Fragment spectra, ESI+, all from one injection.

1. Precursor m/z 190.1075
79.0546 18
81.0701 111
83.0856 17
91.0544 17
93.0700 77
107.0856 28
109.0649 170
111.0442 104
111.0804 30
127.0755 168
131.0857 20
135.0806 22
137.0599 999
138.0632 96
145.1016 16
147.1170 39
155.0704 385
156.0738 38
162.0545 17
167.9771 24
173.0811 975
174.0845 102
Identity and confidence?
Ion formula C8H16NO4+; adduct and structure open. Retention time: 1.2 min.
Fragment ions: 173.0811 = C8H13O4+ (NH3 lost); 155.0704 = C8H11O3+ (H2O + NH3 lost); 137.0599 = C8H9O2+ (2 H2O + NH3 lost); 127.0755 = C7H11O2+ (CH5NO2 lost); 111.0442 = C6H7O2+ (C2H9NO2 lost); 109.0649 = C7H9O+ (CH7NO3 lost); 93.0700 = C7H9+ (CH7NO4 lost); 81.0701 = C6H9+

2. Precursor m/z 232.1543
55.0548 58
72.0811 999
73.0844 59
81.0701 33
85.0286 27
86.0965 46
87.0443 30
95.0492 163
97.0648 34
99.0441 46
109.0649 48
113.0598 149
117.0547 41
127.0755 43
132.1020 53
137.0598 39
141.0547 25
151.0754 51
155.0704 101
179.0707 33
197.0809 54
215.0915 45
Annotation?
Ion formula C11H22NO4+; adduct and structure open. Retention time: 1.1 min.
Fragment ions: 155.0704 = C8H11O3+ (C3H11NO lost); 151.0754 = C9H11O2+ (C2H11NO2 lost); 132.1020 = C6H14NO2+; 127.0755 = C7H11O2+; 117.0547 = C5H9O3+; 113.0598 = C6H9O2+; 109.0649 = C7H9O+; 99.0441 = C5H7O2+; 95.0492 = C6H7O+; 86.0965 = C5H12N+; 72.0811 = C4H10N+; 55.0548 = C4H7+

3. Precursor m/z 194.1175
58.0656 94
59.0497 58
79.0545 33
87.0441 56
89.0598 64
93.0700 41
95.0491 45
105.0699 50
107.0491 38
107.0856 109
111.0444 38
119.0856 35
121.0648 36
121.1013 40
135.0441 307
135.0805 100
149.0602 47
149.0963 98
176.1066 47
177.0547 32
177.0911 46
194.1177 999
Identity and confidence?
Ion formula C11H16NO2+; adduct and structure open. Retention time: 0.7 min.
Fragment ions: 194.1177 = precursor; 177.0911 = C11H13O2+ (NH3 lost); 176.1066 = C11H14NO+ (H2O lost); 149.0602 = C9H9O2+ (C2H7N lost); 135.0441 = C8H7O2+ (C3H9N lost); 121.0648 = C8H9O+ (C3H7NO lost); 119.0856 = C9H11+ (C2H5NO2 lost); 111.0444 = C6H7O2+ (C5H9N lost); 107.0856 = C8H11+ (C3H5NO2 lost); 107.0491 = C7H7O+ (C4H9NO lost); 105.0699 = C8H9+ (C3H7NO2 lost); 95.0491 = C6H7O+ (C5H9NO lost); 93.0700 = C7H9+; 87.0441 = C4H7O2+; 79.0545 = C6H7+; 59.0497 = C3H7O+

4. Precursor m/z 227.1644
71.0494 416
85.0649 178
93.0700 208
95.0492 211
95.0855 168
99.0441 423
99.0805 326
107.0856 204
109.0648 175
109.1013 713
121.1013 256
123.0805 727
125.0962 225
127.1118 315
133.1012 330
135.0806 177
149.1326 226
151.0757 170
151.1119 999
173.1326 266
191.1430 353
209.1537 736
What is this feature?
Ion C13H23O3+, likely [M+H]+ of C13H22O3; structure open. Retention time: 1.1 min.
Fragment ions: 209.1537 = C13H21O2+ (H2O lost); 191.1430 = C13H19O+ (2 H2O lost); 173.1326 = C13H17+ (3 H2O lost); 151.1119 = C10H15O+ (C3H8O2 lost); 149.1326 = C11H17+ (C2H6O3 lost); 133.1012 = C10H13+ (C3H10O3 lost); 127.1118 = C8H15O+; 109.1013 = C8H13+; 109.0648 = C7H9O+; 107.0856 = C8H11+; 99.0805 = C6H11O+; 99.0441 = C5H7O2+; 95.0855 = C7H11+; 95.0492 = C6H7O+; 93.0700 = C7H9+; 85.0649 = C5H9O+; 71.0494 = C4H7O+
Candidates for C13H22O3 [M+H]+, with the chance of each: 6,6-dimethyl-2,5,10-undecanetrione, CC(=O)CCCC(C)(C)C(=O)CCC(C)=O, p=0.10; something else, p=0.90

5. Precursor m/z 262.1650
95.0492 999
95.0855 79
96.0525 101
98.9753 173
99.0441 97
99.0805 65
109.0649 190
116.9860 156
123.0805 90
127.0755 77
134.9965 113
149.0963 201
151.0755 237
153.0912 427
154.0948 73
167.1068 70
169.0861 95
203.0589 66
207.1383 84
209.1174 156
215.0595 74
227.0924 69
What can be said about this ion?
Ion C12H24NO5+, likely [M+NH4]+ of C12H20O5; structure open. Retention time: 1.3 min.
Fragment ions: 209.1174 = C12H17O3+ (2 H2O + NH3 lost); 169.0861 = C9H13O3+ (C3H11NO2 lost); 167.1068 = C10H15O2+ (C2H9NO3 lost); 153.0912 = C9H13O2+; 151.0755 = C9H11O2+; 127.0755 = C7H11O2+; 109.0649 = C7H9O+; 99.0805 = C6H11O+; 99.0441 = C5H7O2+; 95.0855 = C7H11+; 95.0492 = C6H7O+

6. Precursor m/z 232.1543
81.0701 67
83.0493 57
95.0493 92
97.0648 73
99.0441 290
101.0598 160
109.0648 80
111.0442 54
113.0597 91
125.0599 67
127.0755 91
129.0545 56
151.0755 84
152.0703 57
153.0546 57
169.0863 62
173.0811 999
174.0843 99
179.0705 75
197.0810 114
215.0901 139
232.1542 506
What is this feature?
Ion formula C11H22NO4+; adduct and structure open. Retention time: 0.5 min.
Fragment ions: 232.1542 = precursor; 173.0811 = C8H13O4+ (C3H9N lost); 169.0863 = C9H13O3+ (C2H9NO lost); 152.0703 = C8H10NO2+ (C3H12O2 lost); 151.0755 = C9H11O2+ (C2H11NO2 lost); 129.0545 = C6H9O3+; 127.0755 = C7H11O2+; 125.0599 = C7H9O2+; 113.0597 = C6H9O2+; 111.0442 = C6H7O2+; 109.0648 = C7H9O+; 101.0598 = C5H9O2+; 99.0441 = C5H7O2+; 97.0648 = C6H9O+; 95.0493 = C6H7O+; 83.0493 = C5H7O+; 81.0701 = C6H9+

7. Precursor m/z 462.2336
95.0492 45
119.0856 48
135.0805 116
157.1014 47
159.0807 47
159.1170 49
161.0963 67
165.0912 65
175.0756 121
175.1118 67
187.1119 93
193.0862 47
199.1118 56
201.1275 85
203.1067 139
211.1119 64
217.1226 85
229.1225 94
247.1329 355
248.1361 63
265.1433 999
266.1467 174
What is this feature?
Ion C21H36NO10+, likely [M+NH4]+ of C21H32O10; structure open. Class: Prenol lipids. Retention time: 1.5 min.
Fragment ions: 265.1433 = C15H21O4+; 247.1329 = C15H19O3+; 229.1225 = C15H17O2+; 217.1226 = C14H17O2+; 211.1119 = C15H15O+; 203.1067 = C13H15O2+; 201.1275 = C14H17O+; 199.1118 = C14H15O+; 193.0862 = C11H13O3+; 187.1119 = C13H15O+; 175.1118 = C12H15O+; 175.0756 = C11H11O2+; 165.0912 = C10H13O2+; 161.0963 = C11H13O+; 159.1170 = C12H15+; 159.0807 = C11H11O+; 157.1014 = C12H13+; 119.0856 = C9H11+; 95.0492 = C6H7O+
Candidates for C21H32O10 [M+NH4]+, with the chance of each: dihydrophaseic acid 4-O-glucoside, CC(C=CC1(O)C2(C)COC1(C)CC(OC1OC(CO)C(O)C(O)C1O)C2)=CC(=O)O, p=0.28; CC1C2(OC3OC(CO)C(O)C(O)C3O)CC34CC(=O)OC3(CC(O)C4C)C1(C)CO2, p=0.05; something else, p=0.67

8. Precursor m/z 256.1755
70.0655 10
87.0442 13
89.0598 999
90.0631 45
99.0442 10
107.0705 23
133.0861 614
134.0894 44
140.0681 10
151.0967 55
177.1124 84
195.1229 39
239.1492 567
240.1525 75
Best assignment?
C10H22O6, seen as [M+NH4]+; assigned to pentaethylene glycol, OCCOCCOCCOCCOCCO. Retention time: 1.0 min.
Fragment ions: 239.1492 = C10H23O6+ (NH3 lost); 177.1124 = C8H17O4+ from *CCOCCOCCOCCO; 151.0967 = C6H15O4+ from *OCCOCCOCCO; 133.0861 = C6H13O3+ from *CCOCCOCCO; 89.0598 = C4H9O2+ from *CCOCCO
Candidates for C10H22O6 [M+NH4]+, with the chance of each: pentaethylene glycol, OCCOCCOCCOCCOCCO, p=0.91; something else, p=0.09

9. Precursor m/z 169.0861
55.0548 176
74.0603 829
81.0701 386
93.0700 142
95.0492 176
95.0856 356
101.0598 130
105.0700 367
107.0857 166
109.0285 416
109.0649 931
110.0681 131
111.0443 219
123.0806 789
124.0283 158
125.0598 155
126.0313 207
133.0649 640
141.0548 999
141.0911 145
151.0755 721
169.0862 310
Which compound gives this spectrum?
Ion formula C9H13O3+; adduct and structure open. Retention time: 1.2 min.
Fragment ions: 169.0862 = precursor; 151.0755 = C9H11O2+ (H2O lost); 141.0911 = C8H13O2+ (CO lost); 141.0548 = C7H9O3+ (C2H4 lost); 133.0649 = C9H9O+ (2 H2O lost); 126.0313 = C6H6O3+•; 125.0598 = C7H9O2+ (C2H4O lost); 111.0443 = C6H7O2+ (C3H6O lost); 109.0649 = C7H9O+ (C2H4O2 lost); 109.0285 = C6H5O2+ (C3H8O lost); 107.0857 = C8H11+ (CH2O3 lost); 105.0700 = C8H9+ (CH2O2 + H2O lost); 101.0598 = C5H9O2+ (C4H4O lost); 95.0856 = C7H11+ (C2H2O3 lost); 95.0492 = C6H7O+ (C3H6O2 lost); 93.0700 = C7H9+ (C2H4O3 lost); 81.0701 = C6H9+ (C3H4O3 lost); 55.0548 = C4H7+

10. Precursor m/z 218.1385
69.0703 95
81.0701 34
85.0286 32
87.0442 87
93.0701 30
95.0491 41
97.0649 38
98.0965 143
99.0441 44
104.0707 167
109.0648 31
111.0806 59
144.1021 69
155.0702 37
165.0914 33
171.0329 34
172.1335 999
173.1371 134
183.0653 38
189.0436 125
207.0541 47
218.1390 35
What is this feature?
Ion formula C10H20NO4+; adduct and structure open. Retention time: 0.8 min.
Fragment ions: 218.1390 = precursor; 172.1335 = C9H18NO2+ (CH2O2 lost); 144.1021 = C7H14NO2+ (C3H6O2 lost); 111.0806 = C7H11O+; 104.0707 = C4H10NO2+; 99.0441 = C5H7O2+; 98.0965 = C6H12N+; 95.0491 = C6H7O+; 87.0442 = C4H7O2+; 69.0703 = C5H9+

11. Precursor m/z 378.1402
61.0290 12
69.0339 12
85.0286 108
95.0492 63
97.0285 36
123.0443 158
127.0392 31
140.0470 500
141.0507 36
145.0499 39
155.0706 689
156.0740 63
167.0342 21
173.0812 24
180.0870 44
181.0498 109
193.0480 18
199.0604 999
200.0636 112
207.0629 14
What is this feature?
[M+NH4]+ of C15H20O10: Glucosyringic acid, COc1cc(C(=O)O)cc(OC)c1OC1OC(CO)C(O)C(O)C1O, or an isomer much like it. Retention time: 0.9 min.
Fragment ions: 199.0604 = C9H11O5+; 181.0498 = C9H9O4+; 180.0870 = C6H14NO5+; 155.0706 = C8H11O3+; 140.0470 = C7H8O3+•; 123.0443 = C7H7O2+; 95.0492 = C6H7O+; 85.0286 = C4H5O2+
Candidates for C15H20O10 [M+NH4]+, with the chance of each: Glucosyringic acid, COc1cc(C(=O)O)cc(OC)c1OC1OC(CO)C(O)C(O)C1O, p=0.40; Benzoic acid + 1O, 2MeO, O-Hex, COc1cc(C(=O)OC2OC(CO)C(O)C(O)C2O)cc(OC)c1O, p=0.12; something else, p=0.48

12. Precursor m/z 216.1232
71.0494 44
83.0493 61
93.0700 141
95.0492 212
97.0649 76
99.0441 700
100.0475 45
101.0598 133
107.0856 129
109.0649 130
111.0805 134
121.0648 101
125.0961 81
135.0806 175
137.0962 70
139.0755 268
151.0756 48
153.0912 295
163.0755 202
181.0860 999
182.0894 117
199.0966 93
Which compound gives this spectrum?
Ion C10H18NO4+, likely [M+NH4]+ of C10H14O4; structure open. Retention time: 1.2 min.
Fragment ions: 199.0966 = C10H15O4+ (NH3 lost); 181.0860 = C10H13O3+ (H2O + NH3 lost); 163.0755 = C10H11O2+ (2 H2O + NH3 lost); 153.0912 = C9H13O2+ (CH5NO2 lost); 151.0756 = C9H11O2+ (CH7NO2 lost); 139.0755 = C8H11O2+ (C2H7NO2 lost); 137.0962 = C9H13O+ (CH5NO3 lost); 121.0648 = C8H9O+ (C2H9NO3 lost); 111.0805 = C7H11O+; 109.0649 = C7H9O+; 107.0856 = C8H11+; 101.0598 = C5H9O2+; 99.0441 = C5H7O2+; 97.0649 = C6H9O+; 95.0492 = C6H7O+; 93.0700 = C7H9+; 83.0493 = C5H7O+; 71.0494 = C4H7O+
Candidates for C10H14O4 [M+NH4]+, with the chance of each: 1-(2-methyl-5-oxooxolan-2-yl)pentane-1,4-dione, CC(=O)CCC(=O)C1(C)CCC(=O)O1, p=0.23; CC1C2OC3(C)CC(=O)C1CC3(O)O2, p=0.03; something else, p=0.74

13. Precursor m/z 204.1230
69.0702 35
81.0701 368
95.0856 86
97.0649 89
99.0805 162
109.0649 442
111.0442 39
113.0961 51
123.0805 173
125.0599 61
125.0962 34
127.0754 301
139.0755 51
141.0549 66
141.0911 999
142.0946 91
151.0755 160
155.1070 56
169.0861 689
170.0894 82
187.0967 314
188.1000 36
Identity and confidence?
Ion C9H18NO4+, likely [M+NH4]+ of C9H14O4; structure open. Retention time: 0.8 min.
Fragment ions: 187.0967 = C9H15O4+ (NH3 lost); 169.0861 = C9H13O3+ (H2O + NH3 lost); 151.0755 = C9H11O2+ (2 H2O + NH3 lost); 141.0911 = C8H13O2+ (CH5NO2 lost); 141.0549 = C7H9O3+ (C2H9NO lost); 139.0755 = C8H11O2+ (CH7NO2 lost); 127.0754 = C7H11O2+ (C2H7NO2 lost); 125.0599 = C7H9O2+ (C2H9NO2 lost); 113.0961 = C7H13O+ (C2H5NO3 lost); 109.0649 = C7H9O+ (C2H9NO3 lost); 99.0805 = C6H11O+; 97.0649 = C6H9O+; 95.0856 = C7H11+; 81.0701 = C6H9+

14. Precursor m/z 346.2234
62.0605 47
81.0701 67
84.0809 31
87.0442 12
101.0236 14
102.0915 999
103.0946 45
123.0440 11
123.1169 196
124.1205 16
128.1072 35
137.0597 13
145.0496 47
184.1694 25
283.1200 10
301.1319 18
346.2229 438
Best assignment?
Ion C17H32NO6+, likely [M+H]+ of C17H31NO6; structure open. Retention time: 1.1 min.
Fragment ions: 346.2229 = precursor; 145.0496 = C6H9O4+; 123.1169 = C9H15+; 102.0915 = C5H12NO+; 81.0701 = C6H9+; 62.0605 = C2H8NO+
Candidates for C17H31NO6 [M+H]+, with the chance of each: CC1(C)CC(OC(=O)CCC(=O)OCCO)CC(C)(C)N1CCO (in silico), p=0.16; CC1(C)CC(OCCOC(=O)CCC(=O)O)CC(C)(C)N1CCO (in silico), p=0.05; something else, p=0.79

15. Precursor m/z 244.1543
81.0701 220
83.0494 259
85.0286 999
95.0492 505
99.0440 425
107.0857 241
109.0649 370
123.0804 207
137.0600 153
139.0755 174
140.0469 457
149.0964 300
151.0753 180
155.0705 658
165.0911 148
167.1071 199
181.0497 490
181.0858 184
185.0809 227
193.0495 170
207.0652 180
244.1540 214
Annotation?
Ion C12H22NO4+, likely [M+NH4]+ of C12H18O4; structure open. Retention time: 1.2 min.
Fragment ions: 244.1540 = precursor; 185.0809 = C9H13O4+ (C3H9N lost); 181.0858 = C10H13O3+ (C2H9NO lost); 167.1071 = C10H15O2+ (C2H7NO2 lost); 165.0911 = C10H13O2+ (C2H9NO2 lost); 155.0705 = C8H11O3+ (C4H11NO lost); 151.0753 = C9H11O2+ (C3H11NO2 lost); 140.0469 = C7H8O3+•; 139.0755 = C8H11O2+; 109.0649 = C7H9O+; 107.0857 = C8H11+; 99.0440 = C5H7O2+; 95.0492 = C6H7O+; 85.0286 = C4H5O2+; 83.0494 = C5H7O+; 81.0701 = C6H9+

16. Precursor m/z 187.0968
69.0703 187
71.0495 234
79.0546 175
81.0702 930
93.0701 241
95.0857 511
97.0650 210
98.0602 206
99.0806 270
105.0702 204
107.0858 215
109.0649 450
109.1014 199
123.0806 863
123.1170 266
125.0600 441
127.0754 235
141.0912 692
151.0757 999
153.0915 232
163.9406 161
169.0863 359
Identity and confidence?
Ion formula C9H15O4+; adduct and structure open. May be an in-source fragment. Retention time: 1.0 min.
Fragment ions: 169.0863 = C9H13O3+ (H2O lost); 151.0757 = C9H11O2+ (2 H2O lost); 141.0912 = C8H13O2+ (CH2O2 lost); 127.0754 = C7H11O2+ (C2H4O2 lost); 125.0600 = C7H9O2+ (C2H6O2 lost); 109.1014 = C8H13+ (CH2O4 lost); 109.0649 = C7H9O+ (C2H6O3 lost); 107.0858 = C8H11+ (CH4O4 lost); 105.0702 = C8H9+ (CH6O4 lost); 99.0806 = C6H11O+ (C3H4O3 lost); 97.0650 = C6H9O+ (C3H6O3 lost); 95.0857 = C7H11+ (C2H4O4 lost); 93.0701 = C7H9+ (C2H6O4 lost); 81.0702 = C6H9+; 79.0546 = C6H7+; 71.0495 = C4H7O+; 69.0703 = C5H9+

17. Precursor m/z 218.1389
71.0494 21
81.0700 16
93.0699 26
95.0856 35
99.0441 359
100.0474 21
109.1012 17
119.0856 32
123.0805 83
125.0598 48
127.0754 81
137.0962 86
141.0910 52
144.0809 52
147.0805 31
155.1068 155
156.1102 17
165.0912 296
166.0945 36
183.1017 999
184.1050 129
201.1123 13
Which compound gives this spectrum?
Ion C10H20NO4+, likely [M+NH4]+ of C10H16O4; structure open. Retention time: 1.4 min.
Fragment ions: 183.1017 = C10H15O3+ (H2O + NH3 lost); 165.0912 = C10H13O2+ (2 H2O + NH3 lost); 155.1068 = C9H15O2+ (CH5NO2 lost); 141.0910 = C8H13O2+ (C2H7NO2 lost); 137.0962 = C9H13O+ (CH7NO3 lost); 127.0754 = C7H11O2+ (C3H9NO2 lost); 125.0598 = C7H9O2+ (C3H11NO2 lost); 99.0441 = C5H7O2+
Candidates for C10H16O4 [M+NH4]+, with the chance of each: 6,9-dioxo-decanoic acid, CC(=O)CCC(=O)CCCCC(=O)O, p=0.18; something else, p=0.82

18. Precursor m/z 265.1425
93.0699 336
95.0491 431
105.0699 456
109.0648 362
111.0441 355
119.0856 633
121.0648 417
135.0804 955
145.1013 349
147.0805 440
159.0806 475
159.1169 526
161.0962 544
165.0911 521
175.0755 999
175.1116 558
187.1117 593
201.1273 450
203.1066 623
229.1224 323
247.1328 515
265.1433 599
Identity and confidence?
Ion formula C15H21O4+; adduct and structure open. Retention time: 1.4 min.
Fragment ions: 265.1433 = precursor; 247.1328 = C15H19O3+ (H2O lost); 229.1224 = C15H17O2+ (2 H2O lost); 203.1066 = C13H15O2+ (C2H6O2 lost); 201.1273 = C14H17O+ (CH2O2 + H2O lost); 187.1117 = C13H15O+ (C2H6O3 lost); 175.1116 = C12H15O+ (C3H6O3 lost); 175.0755 = C11H11O2+ (C4H10O2 lost); 165.0911 = C10H13O2+; 161.0962 = C11H13O+; 159.1169 = C12H15+; 159.0806 = C11H11O+; 147.0805 = C10H11O+; 145.1013 = C11H13+; 121.0648 = C8H9O+; 119.0856 = C9H11+; 111.0441 = C6H7O2+; 109.0648 = C7H9O+; 105.0699 = C8H9+; 95.0491 = C6H7O+; 93.0699 = C7H9+

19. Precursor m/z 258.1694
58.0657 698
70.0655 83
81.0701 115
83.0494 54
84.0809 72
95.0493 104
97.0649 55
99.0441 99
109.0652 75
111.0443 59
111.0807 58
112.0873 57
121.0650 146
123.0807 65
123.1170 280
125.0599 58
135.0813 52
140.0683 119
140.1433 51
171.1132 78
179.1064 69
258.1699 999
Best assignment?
Ion formula C13H24NO4+; adduct and structure open. Retention time: 0.9 min.
Fragment ions: 258.1699 = precursor; 179.1064 = C11H15O2+ (C2H9NO2 lost); 140.1433 = C9H18N+; 125.0599 = C7H9O2+; 123.1170 = C9H15+; 121.0650 = C8H9O+; 111.0807 = C7H11O+; 111.0443 = C6H7O2+; 109.0652 = C7H9O+; 99.0441 = C5H7O2+; 97.0649 = C6H9O+; 95.0493 = C6H7O+; 84.0809 = C5H10N+; 83.0494 = C5H7O+; 81.0701 = C6H9+; 70.0655 = C4H8N+; 58.0657 = C3H8N+

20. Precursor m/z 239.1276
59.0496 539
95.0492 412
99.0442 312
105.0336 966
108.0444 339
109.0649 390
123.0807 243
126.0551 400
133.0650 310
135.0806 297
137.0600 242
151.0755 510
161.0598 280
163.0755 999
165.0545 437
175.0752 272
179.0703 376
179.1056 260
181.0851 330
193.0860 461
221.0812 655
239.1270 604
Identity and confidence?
Ion C13H19O4+, likely [M+H]+ of C13H18O4; structure open. Retention time: 1.3 min.
Fragment ions: 239.1270 = precursor; 193.0860 = C11H13O3+ (C2H6O lost); 181.0851 = C10H13O3+ (C3H6O lost); 179.0703 = C10H11O3+ (C3H8O lost); 175.0752 = C11H11O2+ (C2H8O2 lost); 165.0545 = C9H9O3+ (C4H10O lost); 163.0755 = C10H11O2+ (C3H8O2 lost); 161.0598 = C10H9O2+ (C3H10O2 lost); 151.0755 = C9H11O2+ (C4H8O2 lost); 137.0600 = C8H9O2+; 133.0650 = C9H9O+; 109.0649 = C7H9O+; 105.0336 = C7H5O+; 99.0442 = C5H7O2+; 95.0492 = C6H7O+; 59.0496 = C3H7O+

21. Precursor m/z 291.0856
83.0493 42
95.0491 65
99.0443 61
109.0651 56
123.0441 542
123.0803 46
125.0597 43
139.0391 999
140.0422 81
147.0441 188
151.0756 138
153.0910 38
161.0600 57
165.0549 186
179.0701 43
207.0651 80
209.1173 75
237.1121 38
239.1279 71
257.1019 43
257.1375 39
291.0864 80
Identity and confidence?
Formula C15H14O6, ion [M+H]+. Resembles epicatechin (Oc1cc(O)c2c(c1)OC(c1ccc(O)c(O)c1)C(O)C2) but not peak for peak; possibly an isomer. Could also be 3`,4,4`,5,7-Pentahydroxyflavan (Oc1cc(O)c2c(c1)OC(c1ccc(O)c(O)c1)CC2O). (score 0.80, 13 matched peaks). Retention time: 1.2 min.
Fragment ions: 291.0864 = precursor; 207.0651 = C11H11O4+ (C4H4O2 lost); 179.0701 = C10H11O3+; 165.0549 = C9H9O3+; 161.0600 = C10H9O2+; 147.0441 = C9H7O2+; 139.0391 = C7H7O3+; 123.0441 = C7H7O2+; 95.0491 = C6H7O+

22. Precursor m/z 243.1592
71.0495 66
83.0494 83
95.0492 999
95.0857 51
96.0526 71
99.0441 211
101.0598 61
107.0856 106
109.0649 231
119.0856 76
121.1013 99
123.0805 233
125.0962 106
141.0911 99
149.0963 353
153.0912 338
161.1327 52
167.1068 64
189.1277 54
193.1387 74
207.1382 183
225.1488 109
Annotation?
Ion formula C13H23O4+; adduct and structure open. Retention time: 1.4 min.
Fragment ions: 225.1488 = C13H21O3+ (H2O lost); 207.1382 = C13H19O2+ (2 H2O lost); 189.1277 = C13H17O+ (3 H2O lost); 167.1068 = C10H15O2+ (C3H8O2 lost); 161.1327 = C12H17+ (CH6O4 lost); 153.0912 = C9H13O2+ (C4H10O2 lost); 141.0911 = C8H13O2+; 119.0856 = C9H11+; 109.0649 = C7H9O+; 107.0856 = C8H11+; 101.0598 = C5H9O2+; 99.0441 = C5H7O2+; 95.0857 = C7H11+; 95.0492 = C6H7O+; 83.0494 = C5H7O+; 71.0495 = C4H7O+

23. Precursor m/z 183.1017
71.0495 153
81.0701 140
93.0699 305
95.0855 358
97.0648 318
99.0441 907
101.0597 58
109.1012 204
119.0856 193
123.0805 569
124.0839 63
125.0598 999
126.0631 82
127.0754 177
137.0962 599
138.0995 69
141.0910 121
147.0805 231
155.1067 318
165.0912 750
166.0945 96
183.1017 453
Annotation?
Ion formula C10H15O3+; adduct and structure open. Retention time: 1.4 min.
Fragment ions: 183.1017 = precursor; 165.0912 = C10H13O2+ (H2O lost); 155.1067 = C9H15O2+ (CO lost); 147.0805 = C10H11O+ (2 H2O lost); 141.0910 = C8H13O2+ (C2H2O lost); 137.0962 = C9H13O+ (CH2O2 lost); 127.0754 = C7H11O2+ (C3H4O lost); 125.0598 = C7H9O2+ (C3H6O lost); 119.0856 = C9H11+ (CH2O2 + H2O lost); 109.1012 = C8H13+ (C2H2O3 lost); 101.0597 = C5H9O2+ (C5H6O lost); 99.0441 = C5H7O2+ (C5H8O lost); 97.0648 = C6H9O+ (C4H6O2 lost); 95.0855 = C7H11+ (C3H4O3 lost); 93.0699 = C7H9+ (C3H6O3 lost); 81.0701 = C6H9+; 71.0495 = C4H7O+

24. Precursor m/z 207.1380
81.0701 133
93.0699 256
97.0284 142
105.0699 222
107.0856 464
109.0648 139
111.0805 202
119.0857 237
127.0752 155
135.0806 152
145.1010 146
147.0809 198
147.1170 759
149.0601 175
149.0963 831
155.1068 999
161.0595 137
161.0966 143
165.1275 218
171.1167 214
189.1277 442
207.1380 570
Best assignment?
Ion formula C13H19O2+; adduct and structure open. Retention time: 1.2 min.
Fragment ions: 207.1380 = precursor; 189.1277 = C13H17O+ (H2O lost); 171.1167 = C13H15+ (2 H2O lost); 165.1275 = C11H17O+ (C2H2O lost); 161.0966 = C11H13O+ (C2H6O lost); 155.1068 = C9H15O2+ (C4H4 lost); 149.0601 = C9H9O2+ (C4H10 lost); 147.1170 = C11H15+ (C2H4O2 lost); 147.0809 = C10H11O+ (C3H8O lost); 145.1010 = C11H13+ (C2H6O2 lost); 127.0752 = C7H11O2+ (C6H8 lost); 119.0857 = C9H11+ (C4H8O2 lost); 111.0805 = C7H11O+ (C6H8O lost); 109.0648 = C7H9O+ (C6H10O lost); 107.0856 = C8H11+; 105.0699 = C8H9+; 97.0284 = C5H5O2+; 93.0699 = C7H9+; 81.0701 = C6H9+

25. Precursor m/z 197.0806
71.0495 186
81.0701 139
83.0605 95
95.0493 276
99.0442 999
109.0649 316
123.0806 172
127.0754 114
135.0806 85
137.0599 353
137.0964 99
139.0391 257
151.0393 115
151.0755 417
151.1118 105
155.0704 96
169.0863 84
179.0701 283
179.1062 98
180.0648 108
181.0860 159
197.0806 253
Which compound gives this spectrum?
Ion formula C10H13O4+; adduct and structure open. Retention time: 1.3 min.
Fragment ions: 197.0806 = precursor; 179.0701 = C10H11O3+ (H2O lost); 169.0863 = C9H13O3+ (CO lost); 155.0704 = C8H11O3+ (C2H2O lost); 151.0755 = C9H11O2+ (CH2O2 lost); 151.0393 = C8H7O3+ (C2H6O lost); 139.0391 = C7H7O3+ (C3H6O lost); 137.0599 = C8H9O2+ (C2H4O2 lost); 127.0754 = C7H11O2+ (C3H2O2 lost); 109.0649 = C7H9O+ (C3H4O3 lost); 99.0442 = C5H7O2+ (C5H6O2 lost); 95.0493 = C6H7O+; 81.0701 = C6H9+; 71.0495 = C4H7O+

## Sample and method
Organism: Homo sapiens
Mass spectrometer: Q Exactive
Method: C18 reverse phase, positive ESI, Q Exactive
Material: oral cavity swab
Extract: ethanol-water (9:1)
Time: day 3
